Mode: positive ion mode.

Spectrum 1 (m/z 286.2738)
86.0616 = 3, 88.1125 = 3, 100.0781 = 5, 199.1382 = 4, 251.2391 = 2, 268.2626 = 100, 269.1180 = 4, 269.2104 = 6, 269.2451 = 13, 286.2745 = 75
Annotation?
Likely formula C17H35NO2 ([M+H]+, ion C17H36NO2+). (p = 0.93). Retention time: 2.3 min.
Annotated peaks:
- m/z 286.2745 precursor
- m/z 268.2626 C17H34NO+

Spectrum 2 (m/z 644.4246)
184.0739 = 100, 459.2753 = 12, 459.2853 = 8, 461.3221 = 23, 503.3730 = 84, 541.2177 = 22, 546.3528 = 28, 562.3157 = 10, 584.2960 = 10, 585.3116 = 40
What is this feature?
Level 3: PC 26:3 | C34H62NO8P | [M+H]+. Retention time: 2.4 min.
Annotated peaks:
- m/z 546.3528 C28H53NO7P+
- m/z 503.3730 C31H51O5+
- m/z 459.2853 C24H44O6P+
- m/z 459.2753 C23H42NO6P+•
- m/z 184.0739 C5H15NO4P+

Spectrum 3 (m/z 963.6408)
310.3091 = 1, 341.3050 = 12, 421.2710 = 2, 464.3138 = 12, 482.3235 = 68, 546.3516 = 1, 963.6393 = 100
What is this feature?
The ion is C46H97N2O14P2+. (p = 0.95). Retention time: 2.5 min.
Annotated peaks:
- m/z 963.6393 precursor
- m/z 482.3235 C23H49NO7P+
- m/z 341.3050 C21H41O3+

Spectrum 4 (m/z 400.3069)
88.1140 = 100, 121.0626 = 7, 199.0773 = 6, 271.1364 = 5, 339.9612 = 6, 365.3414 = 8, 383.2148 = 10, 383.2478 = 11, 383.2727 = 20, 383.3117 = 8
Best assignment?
Not annotated. Retention time: 2.7 min.

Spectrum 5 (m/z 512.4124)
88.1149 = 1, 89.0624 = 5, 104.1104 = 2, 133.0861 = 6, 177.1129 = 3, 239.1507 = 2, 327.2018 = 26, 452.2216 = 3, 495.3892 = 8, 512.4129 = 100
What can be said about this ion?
Likely formula C26H54O8 ([M+NH4]+, ion C26H58NO8+). (p = 0.96). Retention time: 2.8 min.
Annotated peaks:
- m/z 512.4129 precursor
- m/z 495.3892 C26H55O8+
- m/z 327.2018 C14H31O8+
- m/z 177.1129 C8H17O4+
- m/z 133.0861 C6H13O3+
Chance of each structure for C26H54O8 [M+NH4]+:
- Dodecylheptaglycol, CCCCCCCCCCCCOCCOCCOCCOCCOCCOCCOCCO: 0.14
- CCCCCCCCCCC(C)OCCOCCOCCOCCOCCOCCOCCO (in silico): 0.07
- CCCCCCCC(CCCC)OCCOCCOCCOCCOCCOCCOCCO: 0.06
- something else: 0.73

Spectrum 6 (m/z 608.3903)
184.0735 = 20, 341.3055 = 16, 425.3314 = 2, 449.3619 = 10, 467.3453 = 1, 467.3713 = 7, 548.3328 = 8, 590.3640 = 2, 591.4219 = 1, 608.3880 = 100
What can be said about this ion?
The ion is C30H59NO9P+. (p = 0.91). Retention time: 2.8 min.
Annotated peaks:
- m/z 608.3880 precursor
- m/z 548.3328 C27H51NO8P+
- m/z 467.3713 C28H51O5+
- m/z 449.3619 C28H49O4+
- m/z 341.3055 C21H41O3+
- m/z 184.0735 C5H15NO4P+

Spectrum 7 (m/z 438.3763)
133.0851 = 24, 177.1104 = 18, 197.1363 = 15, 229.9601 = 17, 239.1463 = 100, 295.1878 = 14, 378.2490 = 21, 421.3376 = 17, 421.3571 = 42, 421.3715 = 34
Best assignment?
Unknown. Retention time: 2.9 min.

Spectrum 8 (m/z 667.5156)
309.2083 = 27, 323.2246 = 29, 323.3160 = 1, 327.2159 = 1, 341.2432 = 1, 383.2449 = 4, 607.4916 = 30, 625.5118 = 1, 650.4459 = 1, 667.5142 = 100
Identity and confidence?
Not annotated. Retention time: 3.2 min.

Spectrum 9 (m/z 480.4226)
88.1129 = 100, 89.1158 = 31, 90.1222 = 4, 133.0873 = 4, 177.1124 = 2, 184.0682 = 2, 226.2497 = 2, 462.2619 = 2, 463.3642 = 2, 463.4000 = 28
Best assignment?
The ion is C26H58NO6+. (p = 0.95). Retention time: 3.6 min.
Annotated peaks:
- m/z 463.4000 C26H55O6+

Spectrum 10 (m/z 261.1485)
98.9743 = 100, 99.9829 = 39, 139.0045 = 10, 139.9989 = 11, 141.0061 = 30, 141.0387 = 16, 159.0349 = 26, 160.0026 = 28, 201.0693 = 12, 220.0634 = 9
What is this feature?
No confident match or formula. Retention time: 3.6 min.

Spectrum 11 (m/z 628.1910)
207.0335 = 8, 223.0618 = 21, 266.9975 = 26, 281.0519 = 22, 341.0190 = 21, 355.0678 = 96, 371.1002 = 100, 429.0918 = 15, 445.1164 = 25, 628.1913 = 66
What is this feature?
No annotation. Retention time: 3.9 min.

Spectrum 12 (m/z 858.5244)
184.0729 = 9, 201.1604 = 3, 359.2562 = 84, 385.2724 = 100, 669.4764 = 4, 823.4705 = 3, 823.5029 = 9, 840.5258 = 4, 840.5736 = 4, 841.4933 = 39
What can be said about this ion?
Tentative composition C48H77NO10P+. Retention time: 4.0 min.
Annotated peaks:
- m/z 359.2562 C23H35O3+
- m/z 184.0729 C5H15NO4P+

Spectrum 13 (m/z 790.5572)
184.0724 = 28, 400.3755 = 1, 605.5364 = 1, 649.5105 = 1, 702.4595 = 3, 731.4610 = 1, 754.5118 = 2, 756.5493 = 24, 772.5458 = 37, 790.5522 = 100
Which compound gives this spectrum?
No annotation. Retention time: 4.4 min.

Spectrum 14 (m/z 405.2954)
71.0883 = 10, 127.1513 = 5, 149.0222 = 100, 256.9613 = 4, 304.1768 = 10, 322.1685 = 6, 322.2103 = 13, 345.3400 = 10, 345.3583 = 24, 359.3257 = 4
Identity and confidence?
Unassigned. Retention time: 4.4 min.

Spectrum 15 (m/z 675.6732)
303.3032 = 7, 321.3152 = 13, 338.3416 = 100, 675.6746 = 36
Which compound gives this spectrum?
The ion is C44H87N2O2+. Likely class: Fatty Acyls. (p = 0.98). Retention time: 4.4 min.
Annotated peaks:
- m/z 675.6746 precursor
- m/z 338.3416 C22H44NO+
- m/z 321.3152 C22H41O+
- m/z 303.3032 C22H39+

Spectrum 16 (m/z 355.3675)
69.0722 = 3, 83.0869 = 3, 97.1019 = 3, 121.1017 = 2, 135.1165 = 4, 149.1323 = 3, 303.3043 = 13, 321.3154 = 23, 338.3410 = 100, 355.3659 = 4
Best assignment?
Tentative composition C22H47N2O+. (p = 0.81). Retention time: 4.5 min.
Annotated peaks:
- m/z 355.3659 precursor
- m/z 338.3410 C22H44NO+

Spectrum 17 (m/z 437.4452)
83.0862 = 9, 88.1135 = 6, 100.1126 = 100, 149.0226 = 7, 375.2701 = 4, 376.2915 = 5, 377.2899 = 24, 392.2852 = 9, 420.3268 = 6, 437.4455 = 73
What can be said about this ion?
Likely formula C28H56N2O ([M+H]+, ion C28H57N2O+). (p = 0.96). Retention time: 4.5 min.
Annotated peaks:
- m/z 437.4455 precursor
- m/z 100.1126 C6H14N+
- m/z 83.0862 C6H11+

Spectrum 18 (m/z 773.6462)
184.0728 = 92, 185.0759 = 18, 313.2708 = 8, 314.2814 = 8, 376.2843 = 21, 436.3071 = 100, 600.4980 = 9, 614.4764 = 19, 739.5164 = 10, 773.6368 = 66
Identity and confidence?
Level 3: SM 39:1;O2 | C44H89N2O6P | [M+H]+. Retention time: 4.5 min.
Annotated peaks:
- m/z 376.2843 C23H38NO3+
- m/z 184.0728 C5H15NO4P+

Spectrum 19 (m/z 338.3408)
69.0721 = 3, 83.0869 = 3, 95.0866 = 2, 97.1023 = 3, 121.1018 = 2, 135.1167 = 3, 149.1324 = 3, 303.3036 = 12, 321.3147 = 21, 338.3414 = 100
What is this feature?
The ion is C22H44NO+. (p = 1.00). Retention time: 4.6 min.
Annotated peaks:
- m/z 338.3414 precursor
- m/z 321.3147 C22H41O+
- m/z 303.3036 C22H39+
- m/z 149.1324 C11H17+
- m/z 135.1167 C10H15+
- m/z 121.1018 C9H13+

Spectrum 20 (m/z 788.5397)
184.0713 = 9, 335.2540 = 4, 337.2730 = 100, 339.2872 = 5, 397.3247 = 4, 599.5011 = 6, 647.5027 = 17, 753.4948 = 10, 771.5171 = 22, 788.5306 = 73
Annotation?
C42H75O10P, [M+NH4]+: BMP 18:2_18:2 or an isomer (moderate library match). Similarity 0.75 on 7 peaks. Retention time: 4.7 min.
Annotated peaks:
- m/z 337.2730 C21H37O3+

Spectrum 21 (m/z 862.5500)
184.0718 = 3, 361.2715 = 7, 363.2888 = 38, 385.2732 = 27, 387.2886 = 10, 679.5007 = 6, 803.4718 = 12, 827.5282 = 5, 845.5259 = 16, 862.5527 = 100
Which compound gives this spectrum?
No annotation. Retention time: 4.7 min.

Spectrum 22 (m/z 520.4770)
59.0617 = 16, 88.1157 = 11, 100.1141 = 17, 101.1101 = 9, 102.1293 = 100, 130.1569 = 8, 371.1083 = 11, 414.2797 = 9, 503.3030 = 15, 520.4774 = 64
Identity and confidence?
Not annotated. Retention time: 4.8 min.

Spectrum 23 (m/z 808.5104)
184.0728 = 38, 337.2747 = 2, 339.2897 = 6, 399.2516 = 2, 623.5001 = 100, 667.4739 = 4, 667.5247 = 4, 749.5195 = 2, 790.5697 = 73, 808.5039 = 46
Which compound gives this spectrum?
Lipid: PS 38:6 (C44H74NO10P, [M+H]+). Retention time: 4.9 min.
Annotated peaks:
- m/z 808.5039 precursor
- m/z 667.5247 C43H72O3P+
- m/z 339.2897 C21H39O3+

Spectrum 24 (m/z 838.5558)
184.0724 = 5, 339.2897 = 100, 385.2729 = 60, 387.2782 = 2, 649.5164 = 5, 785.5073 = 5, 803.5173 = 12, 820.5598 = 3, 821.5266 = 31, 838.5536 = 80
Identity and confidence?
Tentative composition C46H81NO10P+. Retention time: 5.0 min.
Annotated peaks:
- m/z 838.5536 precursor
- m/z 803.5173 C46H76O9P+
- m/z 785.5073 C46H74O8P+
- m/z 339.2897 C21H39O3+
- m/z 184.0724 C5H15NO4P+

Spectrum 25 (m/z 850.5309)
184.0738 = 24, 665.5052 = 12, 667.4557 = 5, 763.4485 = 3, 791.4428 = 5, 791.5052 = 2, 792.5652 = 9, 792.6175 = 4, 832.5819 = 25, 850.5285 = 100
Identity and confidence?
phosphatidylcholine; PC 42:12; C50H76NO8P; [M+H]+. Retention time: 5.0 min.
Annotated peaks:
- m/z 850.5285 precursor
- m/z 791.5052 C48H72O7P+
- m/z 665.5052 C43H70O3P+
- m/z 184.0738 C5H15NO4P+

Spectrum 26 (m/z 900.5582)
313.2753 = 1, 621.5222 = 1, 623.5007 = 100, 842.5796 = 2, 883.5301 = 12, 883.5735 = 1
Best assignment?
phosphatidylinositol; PI 38:6; C47H79O13P; [M+NH4]+. Retention time: 5.1 min.
Annotated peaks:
- m/z 883.5301 C47H80O13P+

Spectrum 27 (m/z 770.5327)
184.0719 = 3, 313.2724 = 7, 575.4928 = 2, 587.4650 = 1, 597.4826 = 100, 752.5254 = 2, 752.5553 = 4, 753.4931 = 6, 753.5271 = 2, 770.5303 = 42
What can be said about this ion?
Unknown. Retention time: 5.1 min.

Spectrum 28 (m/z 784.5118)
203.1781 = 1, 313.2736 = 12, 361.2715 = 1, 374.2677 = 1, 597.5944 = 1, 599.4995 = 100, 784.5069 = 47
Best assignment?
Lipid: PS 36:4 (C42H74NO10P, [M+H]+). Retention time: 5.2 min.
Annotated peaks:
- m/z 784.5069 precursor
- m/z 313.2736 C19H37O3+

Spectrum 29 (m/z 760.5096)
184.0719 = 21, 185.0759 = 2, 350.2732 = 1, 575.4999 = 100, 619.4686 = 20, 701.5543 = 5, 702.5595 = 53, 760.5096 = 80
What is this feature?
Lipid: PS 34:2 (C40H74NO10P, [M+H]+). Retention time: 5.3 min.
Annotated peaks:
- m/z 760.5096 precursor
- m/z 619.4686 C34H68O7P+

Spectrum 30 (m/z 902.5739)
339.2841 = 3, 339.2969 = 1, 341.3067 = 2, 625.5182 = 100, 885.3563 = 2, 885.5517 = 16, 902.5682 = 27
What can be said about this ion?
Fragments are those of a phosphatidylinositol. Mass fits PI 38:5, C47H81O13P, as [M+NH4]+. Retention time: 5.3 min.
Annotated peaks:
- m/z 902.5682 precursor
- m/z 885.5517 C47H82O13P+

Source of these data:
Sample metadata: run type: pooled QC
Title: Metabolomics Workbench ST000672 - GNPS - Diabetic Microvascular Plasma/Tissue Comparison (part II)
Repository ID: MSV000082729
